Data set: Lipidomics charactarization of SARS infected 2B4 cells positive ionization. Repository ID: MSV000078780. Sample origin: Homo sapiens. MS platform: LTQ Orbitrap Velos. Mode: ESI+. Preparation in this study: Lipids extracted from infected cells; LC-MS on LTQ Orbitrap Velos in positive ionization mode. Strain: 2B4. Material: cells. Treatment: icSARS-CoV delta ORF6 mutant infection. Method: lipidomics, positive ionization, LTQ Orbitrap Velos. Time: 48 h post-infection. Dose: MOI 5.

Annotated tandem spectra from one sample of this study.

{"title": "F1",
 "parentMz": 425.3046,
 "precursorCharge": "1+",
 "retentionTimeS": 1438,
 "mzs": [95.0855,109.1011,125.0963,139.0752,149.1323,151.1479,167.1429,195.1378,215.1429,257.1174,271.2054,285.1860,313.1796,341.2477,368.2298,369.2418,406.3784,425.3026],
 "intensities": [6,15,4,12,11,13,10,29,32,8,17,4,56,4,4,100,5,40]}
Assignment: Ion formula C28H41O3+; adduct and structure open.
Annotated peaks: 425.3026: C28H41O3+ precursor; 369.2418: C24H33O3+ loss of C4H8; 341.2477: C23H33O2+ loss of C5H8O; 313.1796: C20H25O3+; 271.2054: C19H27O+; 257.1174: C16H17O3+; 215.1429: C15H19O+; 195.1378: C12H19O2+; 167.1429: C11H19O+; 151.1479: C11H19+; 149.1323: C11H17+; 139.0752: C8H11O2+; 125.0963: C8H13O+; 109.1011: C8H13+; 95.0855: C7H11+

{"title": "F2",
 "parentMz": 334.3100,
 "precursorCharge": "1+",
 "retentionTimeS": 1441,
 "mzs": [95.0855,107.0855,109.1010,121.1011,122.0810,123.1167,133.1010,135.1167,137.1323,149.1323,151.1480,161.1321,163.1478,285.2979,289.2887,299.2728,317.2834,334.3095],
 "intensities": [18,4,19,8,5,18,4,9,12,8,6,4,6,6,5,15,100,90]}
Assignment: Ion formula C22H40NO+; adduct and structure open.
Annotated peaks: 334.3095: C22H40NO+ precursor; 317.2834: C22H37O+ loss of NH3; 299.2728: C22H35+ loss of H2O + NH3; 289.2887: C21H37+ loss of CH3NO; 163.1478: C12H19+; 151.1480: C11H19+; 149.1323: C11H17+; 137.1323: C10H17+; 135.1167: C10H15+; 123.1167: C9H15+; 121.1011: C9H13+; 109.1010: C8H13+; 95.0855: C7H11+

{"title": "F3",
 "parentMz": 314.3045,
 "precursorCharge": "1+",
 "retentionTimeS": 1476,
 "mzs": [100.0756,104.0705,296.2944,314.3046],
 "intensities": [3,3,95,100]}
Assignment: Ion C19H40NO2+, likely [M+H]+ of C19H39NO2; structure open.
Annotated peaks: 314.3046: C19H40NO2+ precursor; 296.2944: C19H38NO+ loss of H2O

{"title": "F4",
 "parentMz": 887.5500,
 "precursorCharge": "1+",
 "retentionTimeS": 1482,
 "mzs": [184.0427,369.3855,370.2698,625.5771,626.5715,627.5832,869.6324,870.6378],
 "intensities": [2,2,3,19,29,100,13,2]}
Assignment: Not annotated.

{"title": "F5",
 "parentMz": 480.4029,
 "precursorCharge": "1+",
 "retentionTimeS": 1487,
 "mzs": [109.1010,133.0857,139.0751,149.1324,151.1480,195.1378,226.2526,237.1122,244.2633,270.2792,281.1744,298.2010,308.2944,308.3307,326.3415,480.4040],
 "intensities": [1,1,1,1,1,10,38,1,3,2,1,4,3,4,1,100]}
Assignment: Best ion formula, uncertain: C29H54NO4+.
Annotated peaks: 480.4040: C29H54NO4+ precursor; 308.3307: C21H42N+; 308.2944: C20H38NO+; 298.2010: C16H28NO4+; 270.2792: C17H36NO+; 244.2633: C15H34NO+; 226.2526: C15H32N+; 195.1378: C12H19O2+

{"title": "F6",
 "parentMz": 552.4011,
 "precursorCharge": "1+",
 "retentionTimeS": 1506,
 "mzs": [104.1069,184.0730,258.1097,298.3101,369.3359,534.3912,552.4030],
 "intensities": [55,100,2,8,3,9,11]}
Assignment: Lipid: LPC 20:0 (C28H58NO7P, [M+H]+). Branching and the place of the chain on the backbone are not determined.
Annotated peaks: 552.4030: C28H59NO7P+ precursor; 534.3912: C28H57NO6P+ loss of H2O; 298.3101: C19H40NO+; 184.0730: C5H15NO4P+; 104.1069: C5H14NO+

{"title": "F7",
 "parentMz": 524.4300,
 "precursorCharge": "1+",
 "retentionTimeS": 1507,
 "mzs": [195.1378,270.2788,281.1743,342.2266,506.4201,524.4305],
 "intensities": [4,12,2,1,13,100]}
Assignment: Best ion formula, uncertain: C31H58NO5+.
Annotated peaks: 524.4305: C31H58NO5+ precursor; 506.4201: C31H56NO4+ loss of H2O; 342.2266: C18H32NO5+; 281.1743: C16H25O4+; 270.2788: C17H36NO+; 195.1378: C12H19O2+

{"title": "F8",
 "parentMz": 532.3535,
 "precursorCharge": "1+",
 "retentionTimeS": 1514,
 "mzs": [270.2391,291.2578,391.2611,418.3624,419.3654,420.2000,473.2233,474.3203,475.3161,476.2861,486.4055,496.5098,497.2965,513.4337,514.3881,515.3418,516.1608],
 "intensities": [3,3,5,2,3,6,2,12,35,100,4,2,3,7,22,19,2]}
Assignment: Unknown.

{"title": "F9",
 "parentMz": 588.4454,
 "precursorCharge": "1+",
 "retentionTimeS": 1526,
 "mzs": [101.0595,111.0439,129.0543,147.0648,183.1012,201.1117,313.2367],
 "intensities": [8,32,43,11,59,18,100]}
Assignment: Ion C32H62NO8+, likely [M+NH4]+ of C32H58O8; structure open.
Annotated peaks: 313.2367: C18H33O4+; 201.1117: C10H17O4+; 183.1012: C10H15O3+; 147.0648: C6H11O4+; 129.0543: C6H9O3+; 111.0439: C6H7O2+; 101.0595: C5H9O2+

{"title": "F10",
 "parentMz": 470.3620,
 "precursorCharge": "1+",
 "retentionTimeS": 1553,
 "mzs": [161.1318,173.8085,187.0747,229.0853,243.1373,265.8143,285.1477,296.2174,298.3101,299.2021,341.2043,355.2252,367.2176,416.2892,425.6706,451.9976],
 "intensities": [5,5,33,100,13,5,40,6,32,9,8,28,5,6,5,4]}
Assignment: Ion formula C30H48NO3+; adduct and structure open.
Annotated peaks: 355.2252: C23H31O3+; 298.3101: C19H40NO+; 285.1477: C18H21O3+; 243.1373: C16H19O2+; 229.0853: C14H13O3+; 187.0747: C12H11O2+; 161.1318: C12H17+

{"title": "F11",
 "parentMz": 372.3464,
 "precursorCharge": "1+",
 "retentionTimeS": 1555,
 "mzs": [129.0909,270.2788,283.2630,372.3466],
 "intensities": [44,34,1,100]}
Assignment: Best ion formula, uncertain: C22H46NO3+.
Annotated peaks: 372.3466: C22H46NO3+ precursor; 270.2788: C17H36NO+; 129.0909: C7H13O2+

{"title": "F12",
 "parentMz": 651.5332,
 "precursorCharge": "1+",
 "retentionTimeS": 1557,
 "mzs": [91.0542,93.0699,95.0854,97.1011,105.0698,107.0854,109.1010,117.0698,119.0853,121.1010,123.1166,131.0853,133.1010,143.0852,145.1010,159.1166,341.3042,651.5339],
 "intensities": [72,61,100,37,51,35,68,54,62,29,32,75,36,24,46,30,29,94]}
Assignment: Ion C43H71O4+, likely [M+H-H2O]+ of C43H72O5; structure open. Likely class: Glycerolipids.
Annotated peaks: 651.5339: C43H71O4+ precursor; 341.3042: C21H41O3+; 159.1166: C12H15+; 145.1010: C11H13+; 143.0852: C11H11+; 133.1010: C10H13+; 131.0853: C10H11+; 123.1166: C9H15+; 121.1010: C9H13+; 119.0853: C9H11+; 117.0698: C9H9+; 109.1010: C8H13+; 107.0854: C8H11+; 105.0698: C8H9+; 97.1011: C7H13+; 95.0854: C7H11+; 93.0699: C7H9+; 91.0542: C7H7+

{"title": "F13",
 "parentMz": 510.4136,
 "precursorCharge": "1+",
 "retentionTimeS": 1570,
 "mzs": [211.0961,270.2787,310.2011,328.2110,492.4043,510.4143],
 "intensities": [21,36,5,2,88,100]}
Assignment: Ion formula C30H56NO5+; adduct and structure open.
Annotated peaks: 510.4143: C30H56NO5+ precursor; 492.4043: C30H54NO4+ loss of H2O; 310.2011: C17H28NO4+; 270.2787: C17H36NO+; 211.0961: C11H15O4+

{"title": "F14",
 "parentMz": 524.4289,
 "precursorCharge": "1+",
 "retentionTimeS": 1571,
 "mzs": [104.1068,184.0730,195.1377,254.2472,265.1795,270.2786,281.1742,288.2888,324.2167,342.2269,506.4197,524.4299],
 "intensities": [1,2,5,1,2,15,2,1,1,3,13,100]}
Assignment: Best ion formula, uncertain: C31H58NO5+.
Annotated peaks: 524.4299: C31H58NO5+ precursor; 506.4197: C31H56NO4+ loss of H2O; 342.2269: C18H32NO5+; 324.2167: C18H30NO4+; 281.1742: C16H25O4+; 270.2786: C17H36NO+; 265.1795: C16H25O3+; 254.2472: C16H32NO+; 195.1377: C12H19O2+; 184.0730: C9H12O4+•; 104.1068: C5H14NO+

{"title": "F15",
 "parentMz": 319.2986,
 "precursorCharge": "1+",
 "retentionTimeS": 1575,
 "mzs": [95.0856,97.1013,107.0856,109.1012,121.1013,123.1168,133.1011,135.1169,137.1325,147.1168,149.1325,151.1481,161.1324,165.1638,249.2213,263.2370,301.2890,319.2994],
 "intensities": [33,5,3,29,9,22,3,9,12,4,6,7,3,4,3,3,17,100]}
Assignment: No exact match. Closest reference: FA 18:2 ([M+H-H2O]+ 263.2369), shifted by +56.0626 (+C4H8). Ion formula C22H39O+. Reads as C4H8 more (longer chain). The link is tentative.
Annotated peaks: 319.2994: C22H39O+ precursor; 301.2890: C22H37+ loss of H2O; 263.2370: C18H31O+ loss of C4H8; 165.1638: C12H21+; 161.1324: C12H17+; 151.1481: C11H19+; 149.1325: C11H17+; 147.1168: C11H15+; 137.1325: C10H17+; 135.1169: C10H15+; 133.1011: C10H13+; 123.1168: C9H15+; 121.1013: C9H13+; 109.1012: C8H13+; 107.0856: C8H11+; 97.1013: C7H13+; 95.0856: C7H11+

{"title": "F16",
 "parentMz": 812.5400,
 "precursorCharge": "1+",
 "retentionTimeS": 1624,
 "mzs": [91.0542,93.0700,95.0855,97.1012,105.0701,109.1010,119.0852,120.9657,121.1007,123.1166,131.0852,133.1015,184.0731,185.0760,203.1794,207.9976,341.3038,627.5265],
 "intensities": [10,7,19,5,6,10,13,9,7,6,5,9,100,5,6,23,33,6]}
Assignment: Ion C44H79NO10P+, likely [M+H]+ of C44H78NO10P; structure open. Likely class: Glycerophospholipids.
Annotated peaks: 341.3038: C21H41O3+; 203.1794: C15H23+; 184.0731: C5H15NO4P+; 133.1015: C10H13+; 131.0852: C10H11+; 123.1166: C9H15+; 121.1007: C9H13+; 119.0852: C9H11+; 109.1010: C8H13+; 105.0701: C8H9+; 97.1012: C7H13+; 95.0855: C7H11+; 93.0700: C7H9+; 91.0542: C7H7+

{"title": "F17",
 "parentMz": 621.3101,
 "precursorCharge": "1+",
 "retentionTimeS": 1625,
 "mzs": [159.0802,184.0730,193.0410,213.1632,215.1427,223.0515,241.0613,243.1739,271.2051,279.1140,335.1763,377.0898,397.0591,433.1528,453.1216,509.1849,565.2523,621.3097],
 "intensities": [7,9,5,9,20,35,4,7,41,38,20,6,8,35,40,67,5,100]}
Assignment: Ion C33H51O7P2+, likely [M+H]+ of C33H50O7P2; structure open. Likely class: Benzene and substituted derivatives.
Ranked candidates for C33H50O7P2 [M+H]+: CC(C)(C)c1ccc(OP2OCC3(CO2)COP(=O)(Oc2ccc(C(C)(C)C)cc2C(C)(C)C)OC3)c(C(C)(C)C)c1 (0.30); CC(C)(C)c1ccc(OP2(=O)OCC3(CO2)COP(=O)(c2ccc(C(C)(C)C)cc2C(C)(C)C)OC3)c(C(C)(C)C)c1 (in silico) (0.04); something else (0.66)
Annotated peaks: 621.3097: C33H51O7P2+ precursor; 509.1849: C25H35O7P2+; 453.1216: C21H27O7P2+; 433.1528: C19H31O7P2+; 397.0591: C17H19O7P2+; 377.0898: C15H23O7P2+; 335.1763: C19H28O3P+; 279.1140: C15H20O3P+; 271.2051: C19H27O+; 243.1739: C17H23O+; 241.0613: C11H14O4P+; 223.0515: C11H12O3P+; 215.1427: C15H19O+; 213.1632: C16H21+; 184.0730: C9H12O4+•; 159.0802: C11H11O+

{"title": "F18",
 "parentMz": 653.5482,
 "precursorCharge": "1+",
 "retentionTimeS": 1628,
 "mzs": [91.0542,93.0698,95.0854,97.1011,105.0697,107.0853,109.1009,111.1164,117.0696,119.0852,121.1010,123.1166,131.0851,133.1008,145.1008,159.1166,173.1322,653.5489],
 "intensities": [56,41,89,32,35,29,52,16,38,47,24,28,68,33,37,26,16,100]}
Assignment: Ion formula C43H73O4+; adduct and structure open. Likely class: Glycerolipids.
Annotated peaks: 653.5489: C43H73O4+ precursor; 173.1322: C13H17+; 159.1166: C12H15+; 145.1008: C11H13+; 133.1008: C10H13+; 131.0851: C10H11+; 123.1166: C9H15+; 121.1010: C9H13+; 119.0852: C9H11+; 117.0696: C9H9+; 111.1164: C8H15+; 109.1009: C8H13+; 107.0853: C8H11+; 105.0697: C8H9+; 97.1011: C7H13+; 95.0854: C7H11+; 93.0698: C7H9+; 91.0542: C7H7+

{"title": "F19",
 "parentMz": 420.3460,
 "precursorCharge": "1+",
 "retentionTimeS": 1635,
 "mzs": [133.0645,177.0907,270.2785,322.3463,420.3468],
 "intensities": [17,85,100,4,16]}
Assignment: Best ion formula, uncertain: C26H46NO3+. Likely class: Benzene and substituted derivatives.
Annotated peaks: 420.3468: C26H46NO3+ precursor; 270.2785: C17H36NO+; 177.0907: C11H13O2+; 133.0645: C9H9O+

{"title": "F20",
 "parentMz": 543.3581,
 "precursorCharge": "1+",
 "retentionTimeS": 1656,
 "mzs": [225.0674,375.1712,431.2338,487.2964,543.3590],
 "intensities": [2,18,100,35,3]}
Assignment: Ion C33H52O4P+, likely [M+H]+ of C33H51O4P; structure open.
Annotated peaks: 543.3590: C33H52O4P+ precursor; 487.2964: C29H44O4P+ loss of C4H8; 431.2338: C25H36O4P+; 375.1712: C21H28O4P+

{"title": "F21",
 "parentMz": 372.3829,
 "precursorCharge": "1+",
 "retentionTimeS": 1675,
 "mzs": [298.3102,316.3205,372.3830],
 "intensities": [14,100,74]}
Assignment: Ion formula C23H50NO2+; adduct and structure open.
Annotated peaks: 372.3830: C23H50NO2+ precursor; 316.3205: C19H42NO2+ loss of C4H8; 298.3102: C19H40NO+ loss of C4H10O

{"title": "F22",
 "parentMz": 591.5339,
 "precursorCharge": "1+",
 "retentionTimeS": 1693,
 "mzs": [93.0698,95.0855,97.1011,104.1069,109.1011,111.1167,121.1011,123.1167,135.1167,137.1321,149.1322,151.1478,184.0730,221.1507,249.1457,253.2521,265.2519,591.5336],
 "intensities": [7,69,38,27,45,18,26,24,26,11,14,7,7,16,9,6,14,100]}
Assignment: Ion C38H71O4+, likely [M+H-H2O]+ of C38H72O5; structure open. Likely class: Glycerolipids.
Annotated peaks: 591.5336: C38H71O4+ precursor; 265.2519: C18H33O+; 253.2521: C17H33O+; 184.0730: C9H12O4+•; 151.1478: C11H19+; 149.1322: C11H17+; 137.1321: C10H17+; 135.1167: C10H15+; 123.1167: C9H15+; 121.1011: C9H13+; 111.1167: C8H15+; 109.1011: C8H13+; 97.1011: C7H13+; 95.0855: C7H11+; 93.0698: C7H9+

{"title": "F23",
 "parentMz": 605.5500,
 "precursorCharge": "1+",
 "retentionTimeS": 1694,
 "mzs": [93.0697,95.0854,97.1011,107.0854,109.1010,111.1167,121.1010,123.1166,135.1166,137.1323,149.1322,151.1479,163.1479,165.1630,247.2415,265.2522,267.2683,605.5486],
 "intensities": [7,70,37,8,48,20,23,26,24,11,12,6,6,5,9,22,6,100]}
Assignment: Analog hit: DG 34:1 | [M+H-H2O]+ | delta +28.0313 | +C2H4. Ion formula C39H73O4+. The formula is firmer than the structure.
Annotated peaks: 605.5486: C39H73O4+ precursor; 267.2683: C18H35O+; 265.2522: C18H33O+; 247.2415: C18H31+; 165.1630: C12H21+; 163.1479: C12H19+; 151.1479: C11H19+; 149.1322: C11H17+; 137.1323: C10H17+; 135.1166: C10H15+; 123.1166: C9H15+; 121.1010: C9H13+; 111.1167: C8H15+; 109.1010: C8H13+; 107.0854: C8H11+; 97.1011: C7H13+; 95.0854: C7H11+; 93.0697: C7H9+

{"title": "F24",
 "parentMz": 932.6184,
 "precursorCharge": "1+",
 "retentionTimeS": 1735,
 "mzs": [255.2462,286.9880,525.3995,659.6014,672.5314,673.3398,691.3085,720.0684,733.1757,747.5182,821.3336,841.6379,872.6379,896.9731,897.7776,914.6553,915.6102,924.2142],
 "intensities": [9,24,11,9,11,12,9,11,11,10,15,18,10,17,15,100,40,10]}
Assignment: Unknown.

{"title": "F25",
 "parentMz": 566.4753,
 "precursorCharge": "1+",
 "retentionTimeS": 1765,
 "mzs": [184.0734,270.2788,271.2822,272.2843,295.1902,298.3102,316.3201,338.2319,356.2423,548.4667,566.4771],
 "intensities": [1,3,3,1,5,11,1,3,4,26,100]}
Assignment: Ion C34H64NO5+; neutral C34H63NO5, RDBE 4; structure open.
Annotated peaks: 566.4771: C34H64NO5+ precursor; 548.4667: C34H62NO4+ loss of H2O; 356.2423: C19H34NO5+; 338.2319: C19H32NO4+; 316.3201: C19H42NO2+; 298.3102: C19H40NO+; 295.1902: C17H27O4+; 270.2788: C17H36NO+

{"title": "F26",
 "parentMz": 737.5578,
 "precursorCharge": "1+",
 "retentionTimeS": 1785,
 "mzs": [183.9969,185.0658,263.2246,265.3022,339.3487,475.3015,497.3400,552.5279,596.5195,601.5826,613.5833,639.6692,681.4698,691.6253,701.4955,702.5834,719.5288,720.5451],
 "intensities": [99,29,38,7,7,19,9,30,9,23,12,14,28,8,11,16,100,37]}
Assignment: Not annotated.

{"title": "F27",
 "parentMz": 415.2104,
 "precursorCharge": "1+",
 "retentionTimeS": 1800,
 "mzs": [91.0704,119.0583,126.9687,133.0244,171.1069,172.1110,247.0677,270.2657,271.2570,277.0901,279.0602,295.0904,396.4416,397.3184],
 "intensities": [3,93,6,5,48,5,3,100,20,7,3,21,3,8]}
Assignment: Unknown.

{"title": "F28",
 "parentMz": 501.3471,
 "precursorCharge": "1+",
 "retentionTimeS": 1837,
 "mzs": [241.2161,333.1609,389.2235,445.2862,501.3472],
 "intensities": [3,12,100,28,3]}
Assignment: Ion C31H50O3P+, likely [M+H]+ of C31H49O3P; structure open. Likely class: Benzene and substituted derivatives.
Annotated peaks: 501.3472: C31H50O3P+ precursor; 445.2862: C27H42O3P+ loss of C4H8; 389.2235: C23H34O3P+; 333.1609: C19H26O3P+

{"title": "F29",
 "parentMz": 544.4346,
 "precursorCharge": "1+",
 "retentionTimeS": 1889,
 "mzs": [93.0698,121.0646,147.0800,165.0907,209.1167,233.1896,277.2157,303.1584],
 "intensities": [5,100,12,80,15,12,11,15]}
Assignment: Ion formula C34H58NO4+; adduct and structure open.
Annotated peaks: 303.1584: C18H23O4+; 277.2157: C18H29O2+; 233.1896: C16H25O+; 209.1167: C12H17O3+; 165.0907: C10H13O2+; 147.0800: C10H11O+; 121.0646: C8H9O+; 93.0698: C7H9+
